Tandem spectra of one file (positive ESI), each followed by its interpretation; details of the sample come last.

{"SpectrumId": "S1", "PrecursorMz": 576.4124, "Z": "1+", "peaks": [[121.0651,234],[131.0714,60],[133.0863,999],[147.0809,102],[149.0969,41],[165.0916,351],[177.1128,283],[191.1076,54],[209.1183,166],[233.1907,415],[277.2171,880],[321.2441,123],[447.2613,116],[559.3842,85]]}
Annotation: Composition C30H58NO9+; not identified further. Class: Benzene and substituted derivatives. Estimated probability 1.00. RT 5.9 min.
Fragment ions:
  m/z 121.0651 C8H9O+
  m/z 131.0714 C6H11O3+
  m/z 133.0863 C6H13O3+
  m/z 147.0809 C10H11O+
  m/z 149.0969 C10H13O+
  m/z 165.0916 C10H13O2+
  m/z 177.1128 C8H17O4+
  m/z 191.1076 C12H15O2+
  m/z 209.1183 C12H17O3+
  m/z 233.1907 C16H25O+
  m/z 277.2171 C18H29O2+
  m/z 447.2613 C22H39O9+

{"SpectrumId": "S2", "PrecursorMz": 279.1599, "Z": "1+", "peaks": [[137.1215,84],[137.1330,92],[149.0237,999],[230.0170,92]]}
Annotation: Likely formula C16H22O4 ([M+H]+, ion C16H23O4+). Class: Benzene and substituted derivatives. Estimated probability 0.95. RT 6.2 min.
Possible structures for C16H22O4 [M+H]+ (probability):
  Dibutyl phthalate, CCCCOC(=O)c1ccccc1C(=O)OCCCC (30%)
  Diisobutyl phthalate, CC(C)COC(=O)c1ccccc1C(=O)OCC(C)C (5%)
  Octyl hydrogen phthalate, CCCCCCCCOC(=O)c1ccccc1C(=O)O (4%)
  none of these (61%)
Fragment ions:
  m/z 137.1330 C10H17+
  m/z 149.0237 C8H5O3+

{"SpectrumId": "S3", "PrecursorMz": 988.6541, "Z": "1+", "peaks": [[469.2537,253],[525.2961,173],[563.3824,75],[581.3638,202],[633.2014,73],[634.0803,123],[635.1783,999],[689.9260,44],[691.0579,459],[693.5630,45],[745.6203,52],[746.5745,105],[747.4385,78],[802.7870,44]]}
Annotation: Unassigned. RT 14.5 min.

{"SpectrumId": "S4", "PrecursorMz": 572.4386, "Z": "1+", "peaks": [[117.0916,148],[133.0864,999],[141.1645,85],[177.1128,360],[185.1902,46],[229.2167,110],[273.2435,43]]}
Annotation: Likely formula C28H58O10 ([M+NH4]+, ion C28H62NO10+). Class: Organooxygen compounds. Estimated probability 0.98. RT 5.9 min.
Possible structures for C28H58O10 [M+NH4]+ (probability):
  CCCCCCCCCCOCCOCCOCCOCCOCCOCCOCCOCCOCCO (50%)
  CC(C)CCCCCCCOCCOCCOCCOCCOCCOCCOCCOCCOCCO (5%)
  none of these (45%)
Fragment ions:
  m/z 117.0916 C6H13O2+
  m/z 133.0864 C6H13O3+
  m/z 141.1645 C10H21+
  m/z 177.1128 C8H17O4+
  m/z 185.1902 C12H25O+
  m/z 229.2167 C14H29O2+
  m/z 273.2435 C16H33O3+

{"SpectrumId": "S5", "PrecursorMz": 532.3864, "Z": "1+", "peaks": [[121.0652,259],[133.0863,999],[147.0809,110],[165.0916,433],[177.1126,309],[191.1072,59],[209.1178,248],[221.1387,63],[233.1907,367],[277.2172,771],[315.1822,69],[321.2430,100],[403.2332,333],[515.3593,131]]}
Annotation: Composition C28H54NO8+; not identified further. Class: Benzene and substituted derivatives. Estimated probability 1.00. RT 6.0 min.
Fragment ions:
  m/z 121.0652 C8H9O+
  m/z 147.0809 C10H11O+
  m/z 165.0916 C10H13O2+
  m/z 191.1072 C12H15O2+
  m/z 209.1178 C12H17O3+
  m/z 233.1907 C16H25O+
  m/z 277.2172 C18H29O2+
  m/z 315.1822 C16H27O6+
  m/z 403.2332 C20H35O8+
  m/z 515.3593 C28H51O8+ loss of NH3

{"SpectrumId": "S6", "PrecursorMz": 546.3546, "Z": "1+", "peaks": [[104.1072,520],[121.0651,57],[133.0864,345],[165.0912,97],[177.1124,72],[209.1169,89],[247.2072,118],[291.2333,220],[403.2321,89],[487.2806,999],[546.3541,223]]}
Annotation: Level 3: C26H54NO7P | [M+Na]+ | LPC 18:0 or isomer. Class: lysophosphatidylcholine. RT 9.4 min.
Fragment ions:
  m/z 104.1072 C5H14NO+
  m/z 291.2333 C19H31O2+
  m/z 487.2806 C23H45NaO7P+ loss of C3H9N
  m/z 546.3541 C26H54NNaO7P+ (precursor)

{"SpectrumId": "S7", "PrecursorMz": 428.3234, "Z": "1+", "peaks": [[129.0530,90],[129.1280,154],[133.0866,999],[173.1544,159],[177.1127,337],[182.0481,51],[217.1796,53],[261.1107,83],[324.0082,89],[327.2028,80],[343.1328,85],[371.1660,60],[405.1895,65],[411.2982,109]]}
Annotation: Likely formula C20H42O8 ([M+NH4]+, ion C20H46NO8+). Class: Organooxygen compounds. Estimated probability 0.96. RT 3.5 min.
Possible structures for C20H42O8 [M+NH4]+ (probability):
  CCCCCCOCCOCCOCCOCCOCCOCCOCCO (51%)
  CCC(C)CCOCCOCCOCCOCCOCCOCCOCCO (10%)
  CC(C)(C)CCOCCOCCOCCOCCOCCOCCOCCO (6%)
  CCCC(C)COCCOCCOCCOCCOCCOCCOCCO (3%)
  none of these (30%)
Fragment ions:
  m/z 129.1280 C8H17O+
  m/z 133.0866 C6H13O3+
  m/z 173.1544 C10H21O2+
  m/z 177.1127 C8H17O4+
  m/z 217.1796 C12H25O3+
  m/z 327.2028 C14H31O8+

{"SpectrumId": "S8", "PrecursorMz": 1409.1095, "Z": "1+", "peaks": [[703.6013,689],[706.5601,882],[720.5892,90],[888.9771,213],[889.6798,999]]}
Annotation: Not annotated. RT 18.4 min.

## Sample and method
Organism or sample type: Homo sapiens
Mass spectrometer: LTQ Orbitrap Velos
Preparation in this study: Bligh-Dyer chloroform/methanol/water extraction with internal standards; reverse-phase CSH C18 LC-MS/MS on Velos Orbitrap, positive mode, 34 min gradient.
Sample metadata: strain: HEK293T; material: cells; time: 48 h; treatment: viral protein NSP9 plasmid
Dataset: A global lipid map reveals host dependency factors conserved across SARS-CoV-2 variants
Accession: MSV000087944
